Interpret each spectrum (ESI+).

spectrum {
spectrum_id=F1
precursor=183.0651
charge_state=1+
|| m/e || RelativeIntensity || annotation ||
|| 53.0390 || 44 || C4H5+ ||
|| 91.9124 || 42 ||  ||
|| 95.0492 || 736 || C6H7O+ loss of C3H4O3 ||
|| 105.0341 || 38 ||  ||
|| 123.0441 || 1000 || C7H7O2+ loss of C2H4O2 ||
|| 140.0468 || 251 || C7H8O3+• ||
|| 155.0704 || 225 || C8H11O3+ loss of CO ||
|| 183.0660 || 65 || C9H11O4+ (precursor) ||
}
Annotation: Level 2: Syringaldehyde | C9H10O4 | [M+H]+ | COc1cc(C=O)cc(OC)c1O. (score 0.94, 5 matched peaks). Elutes at 2.0 min.

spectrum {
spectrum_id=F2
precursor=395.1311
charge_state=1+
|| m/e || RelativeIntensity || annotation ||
|| 185.0419 || 95 || C6H10NaO5+ ||
|| 217.0472 || 19 || C10H10NaO4+ ||
|| 232.0708 || 305 || C11H13NaO4+• ||
|| 233.0782 || 181 || C11H14NaO4+ ||
|| 364.1142 || 31 ||  ||
|| 365.1212 || 21 || C16H22NaO8+ loss of CH2O ||
|| 395.1317 || 1000 || C17H24NaO9+ (precursor) ||
}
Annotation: Level 2: Syringin | C17H24O9 | [M+Na]+ | COc1cc(C=CCO)cc(OC)c1OC1OC(CO)C(O)C(O)C1O Isomers are not excluded. Compound class: Organic oxygen compounds / Organooxygen compounds. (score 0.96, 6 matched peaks). Elutes at 2.0 min.

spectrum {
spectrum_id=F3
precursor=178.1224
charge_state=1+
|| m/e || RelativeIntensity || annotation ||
|| 58.0658 || 65 || C3H8N+ ||
|| 91.0542 || 69 || C7H7+ loss of C4H9NO ||
|| 91.9131 || 83 ||  ||
|| 105.0700 || 559 || C8H9+ loss of C3H7NO ||
|| 105.8836 || 58 ||  ||
|| 116.9232 || 59 ||  ||
|| 119.0492 || 492 || C8H7O+ loss of C3H9N ||
|| 147.0441 || 232 ||  ||
|| 152.8830 || 65 ||  ||
|| 169.9279 || 71 ||  ||
|| 178.1226 || 1000 || C11H16NO+ (precursor) ||
}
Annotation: Ion C11H16NO+, likely [M+H]+ of C11H15NO; structure open. (p = 0.94). Elutes at 1.3 min.

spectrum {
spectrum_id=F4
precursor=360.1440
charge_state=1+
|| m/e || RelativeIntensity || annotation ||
|| 123.0440 || 122 || C7H7O2+ ||
|| 147.0439 || 20 ||  ||
|| 163.0754 || 45 || C10H11O2+ ||
|| 165.0544 || 45 || C9H9O3+ ||
|| 190.0860 || 112 || C11H12NO2+ ||
|| 191.0702 || 354 || C11H11O3+ ||
|| 203.0701 || 44 || C12H11O3+ ||
|| 208.0969 || 1000 || C11H14NO3+ ||
|| 209.1001 || 38 ||  ||
|| 325.1064 || 49 || C19H17O5+ loss of H2O + NH3 ||
|| 343.1186 || 42 || C19H19O6+ loss of NH3 ||
|| 360.1436 || 167 || C19H22NO6+ (precursor) ||
}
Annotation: Ion formula C19H22NO6+; adduct and structure open. Class: Flavonoids. (p = 0.99). Elutes at 2.2 min.

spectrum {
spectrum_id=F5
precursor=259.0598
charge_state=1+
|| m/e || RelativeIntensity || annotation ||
|| 121.0284 || 22 ||  ||
|| 149.0233 || 1000 || C8H5O3+ ||
|| 185.0598 || 45 || C12H9O2+ loss of C2H2O3 ||
|| 213.0550 || 91 || C13H9O3+ loss of CH2O2 ||
|| 231.0652 || 720 || C13H11O4+ loss of CO ||
|| 241.0493 || 70 || C14H9O4+ loss of H2O ||
|| 259.0598 || 452 || C14H11O5+ (precursor) ||
}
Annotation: Ion formula C14H11O5+; adduct and structure open. (p = 1.00). Elutes at 2.2 min.

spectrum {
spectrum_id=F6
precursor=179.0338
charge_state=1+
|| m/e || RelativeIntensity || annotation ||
|| 58.0656 || 20 ||  ||
|| 85.9091 || 17 ||  ||
|| 91.0544 || 22 || C7H7+ loss of C2O4 ||
|| 116.1518 || 16 ||  ||
|| 119.0491 || 76 ||  ||
|| 123.0441 || 24 || C7H7O2+ loss of C2O2 ||
|| 147.0445 || 32 ||  ||
|| 147.1842 || 18 ||  ||
|| 151.0387 || 31 || C8H7O3+ loss of CO ||
|| 179.0339 || 1000 || C9H7O4+ (precursor) ||
}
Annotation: Ion C9H7O4+, likely [M+H]+ of C9H6O4; structure open. (p = 0.97). Elutes at 1.7 min.

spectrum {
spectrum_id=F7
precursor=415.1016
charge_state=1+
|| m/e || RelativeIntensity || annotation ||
|| 53.9001 || 45 ||  ||
|| 74.1039 || 62 ||  ||
|| 85.0286 || 139 || C4H5O2+ ||
|| 90.0337 || 72 ||  ||
|| 91.9117 || 66 ||  ||
|| 114.8685 || 59 ||  ||
|| 116.8431 || 72 ||  ||
|| 123.0439 || 986 || C7H7O2+ ||
|| 131.9670 || 65 ||  ||
|| 147.0441 || 263 || C9H7O2+ ||
|| 151.0385 || 151 || C8H7O3+ ||
|| 161.8570 || 66 ||  ||
|| 163.0387 || 139 || C9H7O3+ ||
|| 165.0549 || 160 || C9H9O3+ ||
|| 177.0544 || 91 || C10H9O3+ ||
|| 179.0339 || 611 || C9H7O4+ ||
|| 181.0491 || 100 || C9H9O4+ ||
|| 189.0543 || 429 || C11H9O3+ ||
|| 191.0323 || 81 ||  ||
|| 203.0332 || 79 || C11H7O4+ ||
|| 205.0499 || 456 || C11H9O4+ ||
|| 217.0495 || 768 || C12H9O4+ ||
|| 245.0446 || 146 || C13H9O5+ ||
|| 247.0611 || 68 ||  ||
|| 263.0557 || 1000 || C13H11O6+ ||
|| 369.0962 || 249 || C20H17O7+ loss of CH2O2 ||
}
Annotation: Ion formula C21H19O9+; adduct and structure open. (p = 0.94). Elutes at 2.2 min.

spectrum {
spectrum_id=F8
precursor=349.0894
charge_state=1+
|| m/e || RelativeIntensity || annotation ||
|| 185.0421 || 803 || C6H10NaO5+ ||
|| 186.0456 || 33 ||  ||
|| 187.0367 || 220 || C9H8NaO3+ ||
|| 349.0895 || 1000 || C15H18NaO8+ (precursor) ||
}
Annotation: Ion C15H18NaO8+, likely [M+Na]+ of C15H18O8; structure open. (p = 0.99). Elutes at 2.0 min.
Possible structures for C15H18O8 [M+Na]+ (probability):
O=C(C=Cc1ccccc1O)OC1OC(CO)C(O)C(O)C1O: 8%
O=C(O)C=Cc1ccccc1OC1OC(CO)C(O)C(O)C1O: 5%
O=C(O)C=Cc1ccc(OC2OC(CO)C(O)C(O)C2O)cc1: 5%
Coumaroyl Hexoside, O=C(C=Cc1ccc(O)cc1)OC1OC(CO)C(O)C(O)C1O: 5%
something else: 77%

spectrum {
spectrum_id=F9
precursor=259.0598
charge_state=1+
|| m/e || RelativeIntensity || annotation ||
|| 139.0983 || 28 ||  ||
|| 149.0234 || 1000 || C8H5O3+ ||
|| 185.0595 || 37 ||  ||
|| 190.1262 || 33 ||  ||
|| 213.0544 || 75 || C13H9O3+ loss of CH2O2 ||
|| 231.0652 || 746 || C13H11O4+ loss of CO ||
|| 241.0497 || 52 || C14H9O4+ loss of H2O ||
|| 259.0594 || 432 || C14H11O5+ (precursor) ||
}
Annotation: Ion formula C14H11O5+; adduct and structure open. (p = 1.00). Elutes at 1.7 min.

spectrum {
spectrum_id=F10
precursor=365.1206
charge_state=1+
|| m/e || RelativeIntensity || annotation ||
|| 185.0417 || 265 || C6H10NaO5+ ||
|| 193.8738 || 25 ||  ||
|| 193.8918 || 19 ||  ||
|| 200.8865 || 24 ||  ||
|| 202.0600 || 23 ||  ||
|| 203.0316 || 43 || C9H8NaO4+ ||
|| 363.2026 || 23 ||  ||
|| 365.1213 || 1000 || C16H22NaO8+ (precursor) ||
}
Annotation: Ion C16H22NaO8+, likely [M+Na]+ of C16H22O8; structure open. (p = 0.95). Elutes at 1.5 min.
Possible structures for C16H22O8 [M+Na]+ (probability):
coniferin, COc1cc(C=CCO)ccc1OC1OC(CO)C(O)C(O)C1O: 30%
COc1ccc(C=CCO)cc1OC1OC(CO)C(O)C(O)C1O: 4%
something else: 66%

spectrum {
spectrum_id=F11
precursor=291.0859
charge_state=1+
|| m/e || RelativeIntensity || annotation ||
|| 95.0491 || 22 || C6H7O+ ||
|| 119.0491 || 29 || C8H7O+ ||
|| 123.0441 || 575 || C7H7O2+ ||
|| 139.0390 || 1000 || C7H7O3+ ||
|| 140.0425 || 31 ||  ||
|| 147.0441 || 230 || C9H7O2+ ||
|| 151.0391 || 27 || C8H7O3+ ||
|| 161.0597 || 49 || C10H9O2+ ||
|| 163.0389 || 24 || C9H7O3+ ||
|| 165.0548 || 179 || C9H9O3+ ||
|| 179.0701 || 35 || C10H11O3+ ||
|| 207.0654 || 92 || C11H11O4+ loss of C4H4O2 ||
|| 291.0860 || 49 || C15H15O6+ (precursor) ||
}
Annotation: [M+H]+ of epicatechin (C15H14O6); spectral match. Oc1cc(O)c2c(c1)OC(c1ccc(O)c(O)c1)C(O)C2 Ambiguous: 3`,4,4`,5,7-Pentahydroxyflavan (Oc1cc(O)c2c(c1)OC(c1ccc(O)c(O)c1)CC2O) fits too. (Phenylpropanoids and polyketides / Flavonoids). Elutes at 1.3 min.

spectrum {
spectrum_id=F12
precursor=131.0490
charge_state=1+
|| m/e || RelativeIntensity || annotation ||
|| 71.9296 || 65 ||  ||
|| 72.9374 || 275 ||  ||
|| 89.9400 || 52 ||  ||
|| 90.9032 || 50 ||  ||
|| 90.9477 || 85 ||  ||
|| 91.0542 || 89 ||  ||
|| 103.0542 || 1000 || C8H7+ loss of CO ||
|| 104.0575 || 49 ||  ||
|| 107.9504 || 95 ||  ||
|| 113.9636 || 128 ||  ||
|| 116.0619 || 41 ||  ||
|| 125.9610 || 86 ||  ||
|| 131.0491 || 383 || C9H7O+ (precursor) ||
}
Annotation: Ion formula C9H7O+; adduct and structure open. (p = 1.00). Elutes at 2.2 min.
Possible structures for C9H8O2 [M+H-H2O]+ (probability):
Cinnamic acid, O=C(O)C=Cc1ccccc1: 14%
something else: 86%

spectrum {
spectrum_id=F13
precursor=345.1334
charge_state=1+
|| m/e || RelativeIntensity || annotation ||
|| 103.9103 || 63 ||  ||
|| 121.0649 || 115 || C8H9O+ ||
|| 123.0442 || 134 || C7H7O2+ ||
|| 137.0598 || 1000 || C8H9O2+ ||
|| 147.0447 || 91 || C9H7O2+ ||
|| 149.0600 || 395 || C9H9O2+ ||
|| 150.0676 || 139 || C9H10O2+• ||
|| 151.0391 || 97 || C8H7O3+ ||
|| 162.0676 || 63 ||  ||
|| 181.0648 || 61 || C13H9O+ ||
|| 193.0493 || 286 || C10H9O4+ ||
|| 195.0291 || 227 || C9H7O5+ ||
|| 299.0908 || 285 || C17H15O5+ loss of C2H6O ||
|| 329.1020 || 139 || C18H17O6+ loss of CH4 ||
}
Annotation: Best ion formula, uncertain: C19H21O6+. (p = 0.84). Elutes at 2.2 min.

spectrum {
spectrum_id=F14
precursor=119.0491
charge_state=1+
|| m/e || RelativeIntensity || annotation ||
|| 58.0656 || 68 ||  ||
|| 59.0734 || 82 ||  ||
|| 65.0390 || 80 || C5H5+ loss of C3H2O ||
|| 91.0543 || 1000 || C7H7+ loss of CO ||
|| 92.0574 || 20 ||  ||
|| 97.0078 || 36 ||  ||
|| 119.0492 || 802 || C8H7O+ (precursor) ||
}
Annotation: Ion formula C8H7O+; adduct and structure open. Possibly formed in the source. (p = 1.00). Elutes at 1.9 min.

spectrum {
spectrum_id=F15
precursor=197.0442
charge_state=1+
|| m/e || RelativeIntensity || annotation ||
|| 71.0131 || 26 ||  ||
|| 73.0287 || 112 || C3H5O2+ ||
|| 123.0443 || 54 || C7H7O2+ loss of C2H2O3 ||
|| 125.0597 || 120 || C7H9O2+ loss of C2O3 ||
|| 127.0393 || 51 || C6H7O3+ loss of C3H2O2 ||
|| 151.0390 || 639 || C8H7O3+ loss of CH2O2 ||
|| 153.0182 || 1000 || C7H5O4+ loss of C2H4O ||
|| 154.0215 || 21 ||  ||
|| 169.0494 || 63 || C8H9O4+ loss of CO ||
|| 179.0341 || 193 || C9H7O4+ loss of H2O ||
|| 179.0702 || 156 ||  ||
|| 197.0444 || 806 || C9H9O5+ (precursor) ||
}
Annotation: Ion C9H9O5+, likely [M+H]+ of C9H8O5; structure open. (p = 0.84). Elutes at 2.3 min.
Possible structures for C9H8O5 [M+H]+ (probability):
O=C1CC(O)Oc2cc(O)cc(O)c21 (in silico): 14%
3,5,7-trihydroxy-2,3-dihydrochromen-4-one, O=C1c2c(O)cc(O)cc2OCC1O: 7%
something else: 79%

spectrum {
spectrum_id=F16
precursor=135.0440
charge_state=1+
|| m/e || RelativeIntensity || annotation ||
|| 79.0546 || 173 || C6H7+ loss of C2O2 ||
|| 83.9244 || 19 ||  ||
|| 87.9492 || 18 ||  ||
|| 89.0386 || 300 || C7H5+ loss of CH2O2 ||
|| 93.0698 || 25 ||  ||
|| 107.0492 || 622 || C7H7O+ loss of CO ||
|| 117.0335 || 236 || C8H5O+ loss of H2O ||
|| 135.0441 || 1000 || C8H7O2+ (precursor) ||
}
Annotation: Ion formula C8H7O2+; adduct and structure open. (p = 1.00). Elutes at 1.7 min.

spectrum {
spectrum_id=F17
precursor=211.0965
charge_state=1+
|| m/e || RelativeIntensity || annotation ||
|| 55.0184 || 58 || C3H3O+ ||
|| 79.0544 || 50 || C6H7+ ||
|| 91.0543 || 390 || C7H7+ ||
|| 93.0698 || 52 || C7H9+ ||
|| 103.0543 || 58 || C8H7+ ||
|| 105.0336 || 135 || C7H5O+ ||
|| 105.0698 || 176 || C8H9+ ||
|| 107.0491 || 271 || C7H7O+ ||
|| 109.0648 || 160 || C7H9O+ ||
|| 119.0492 || 1000 || C8H7O+ loss of C3H8O3 ||
|| 121.0647 || 222 || C8H9O+ loss of C3H6O3 ||
|| 123.0803 || 123 || C8H11O+ loss of C3H4O3 ||
|| 133.0651 || 122 || C9H9O+ loss of C2H6O3 ||
|| 134.0364 || 96 ||  ||
|| 135.0807 || 27 ||  ||
|| 137.0597 || 71 || C8H9O2+ loss of C3H6O2 ||
|| 147.0438 || 185 || C9H7O2+ loss of C2H8O2 ||
|| 149.0598 || 361 || C9H9O2+ loss of C2H6O2 ||
|| 151.0754 || 630 || C9H11O2+ loss of C2H4O2 ||
|| 161.0599 || 122 || C10H9O2+ loss of CH6O2 ||
|| 167.0704 || 336 || C9H11O3+ loss of C2H4O ||
|| 179.0702 || 146 || C10H11O3+ loss of CH4O ||
|| 181.0860 || 60 || C10H13O3+ loss of CH2O ||
|| 211.0968 || 199 || C11H15O4+ (precursor) ||
}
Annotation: Ion formula C11H15O4+; adduct and structure open. (p = 1.00). Elutes at 2.1 min.

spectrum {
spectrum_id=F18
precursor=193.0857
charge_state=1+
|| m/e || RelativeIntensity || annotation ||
|| 79.0543 || 28 ||  ||
|| 91.0543 || 55 || C7H7+ ||
|| 103.0543 || 31 ||  ||
|| 105.0699 || 589 || C8H9+ loss of C3H4O3 ||
|| 115.0541 || 90 || C9H7+ loss of C2H6O3 ||
|| 133.0284 || 170 || C8H5O2+ loss of C3H8O ||
|| 133.0647 || 730 || C9H9O+ loss of C2H4O2 ||
|| 134.0682 || 20 ||  ||
|| 135.0437 || 22 ||  ||
|| 137.0596 || 37 ||  ||
|| 149.0599 || 24 ||  ||
|| 161.0598 || 1000 || C10H9O2+ loss of CH4O ||
|| 162.0631 || 25 ||  ||
|| 165.0546 || 33 ||  ||
|| 178.0260 || 66 ||  ||
|| 193.0857 || 237 || C11H13O3+ (precursor) ||
}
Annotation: Ion formula C11H13O3+; adduct and structure open. Class: Phenols. (p = 1.00). Elutes at 2.1 min.

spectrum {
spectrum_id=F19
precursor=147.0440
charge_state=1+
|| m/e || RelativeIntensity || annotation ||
|| 55.9349 || 40 ||  ||
|| 70.9585 || 21 ||  ||
|| 78.8744 || 20 ||  ||
|| 78.9484 || 22 ||  ||
|| 88.9683 || 42 ||  ||
|| 91.0543 || 326 || C7H7+ loss of C2O2 ||
|| 95.0839 || 21 ||  ||
|| 119.0491 || 719 || C8H7O+ loss of CO ||
|| 123.9642 || 119 ||  ||
|| 124.0149 || 287 ||  ||
|| 126.8941 || 20 ||  ||
|| 128.9508 || 271 ||  ||
|| 142.0256 || 24 ||  ||
|| 147.0441 || 1000 || C9H7O2+ (precursor) ||
}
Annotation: Ion formula C9H7O2+; adduct and structure open. (p = 1.00). Elutes at 1.0 min.

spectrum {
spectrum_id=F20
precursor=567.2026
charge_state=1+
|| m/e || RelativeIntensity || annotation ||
|| 52.9377 || 56 ||  ||
|| 122.9140 || 78 ||  ||
|| 134.0841 || 72 ||  ||
|| 167.0599 || 76 ||  ||
|| 205.0471 || 1000 || C9H10NaO4+ ||
|| 293.0995 || 290 || C13H18NaO6+ ||
|| 300.0439 || 70 ||  ||
|| 300.9866 || 64 ||  ||
|| 307.1143 || 159 || C14H20NaO6+ ||
|| 308.9586 || 65 ||  ||
|| 352.1718 || 80 ||  ||
|| 551.0961 || 77 ||  ||
|| 567.2087 || 384 || C25H36NaO13+ (precursor) ||
}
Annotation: Ion C25H36NaO13+, likely [M+Na]+ of C25H36O13; structure open. (p = 0.91). Elutes at 2.3 min.

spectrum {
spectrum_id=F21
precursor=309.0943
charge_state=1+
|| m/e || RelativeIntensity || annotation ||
|| 91.9146 || 34 ||  ||
|| 102.0249 || 24 ||  ||
|| 147.0442 || 273 || C9H7O2+ ||
|| 203.0528 || 1000 || C6H12NaO6+ ||
|| 204.0567 || 34 ||  ||
|| 309.0938 || 747 || C13H18NaO7+ (precursor) ||
}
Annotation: Ion C13H18NaO7+, likely [M+Na]+ of C13H18O7; structure open. (p = 0.99). Elutes at 1.2 min.
Possible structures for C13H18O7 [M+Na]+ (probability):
2-hydroxybenzyl beta-d-glucopyranoside, OCC1OC(OCc2ccccc2O)C(O)C(O)C1O: 47%
something else: 53%

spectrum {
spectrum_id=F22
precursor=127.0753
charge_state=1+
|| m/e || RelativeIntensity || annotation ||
|| 79.0543 || 102 || C6H7+ loss of CH4O2 ||
|| 81.0701 || 1000 || C6H9+ loss of CH2O2 ||
|| 82.0733 || 37 ||  ||
|| 84.9600 || 33 ||  ||
|| 99.0804 || 62 || C6H11O+ loss of CO ||
|| 116.9721 || 22 ||  ||
|| 127.0753 || 39 || C7H11O2+ (precursor) ||
}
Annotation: Ion C7H11O2+, likely [M+H]+ of C7H10O2; structure open. (p = 0.91). Elutes at 1.0 min.
Possible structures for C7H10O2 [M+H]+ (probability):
CC1CC(C)C(=O)C1=O: 30%
1-Cyclohexene-1-carboxylic acid, O=C(O)C1=CCCCC1: 11%
3,4-Dimethyl-1,2-cyclopentanedione, CC1CC(=O)C(=O)C1C: 5%
3-Methyl-1,2-cyclohexanedione, CC1CCCC(=O)C1=O: 5%
3,3-dimethylcyclopentane-1,2-dione, CC1(C)CCC(=O)C1=O: 3%
something else: 46%

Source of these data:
Source: Mus musculus
Mass spectrometer: Q Exactive
Social defeat: SD
Latitude and longitude as deposited: 40.10 N, 107.25 W
Method: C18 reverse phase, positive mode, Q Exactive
Material: feces
Treatment: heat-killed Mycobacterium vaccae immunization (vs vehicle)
Time: day -1
Strain: C57BL/6N
Setting: chronic disruption of rhythms
Title: ONR Primary - Stool
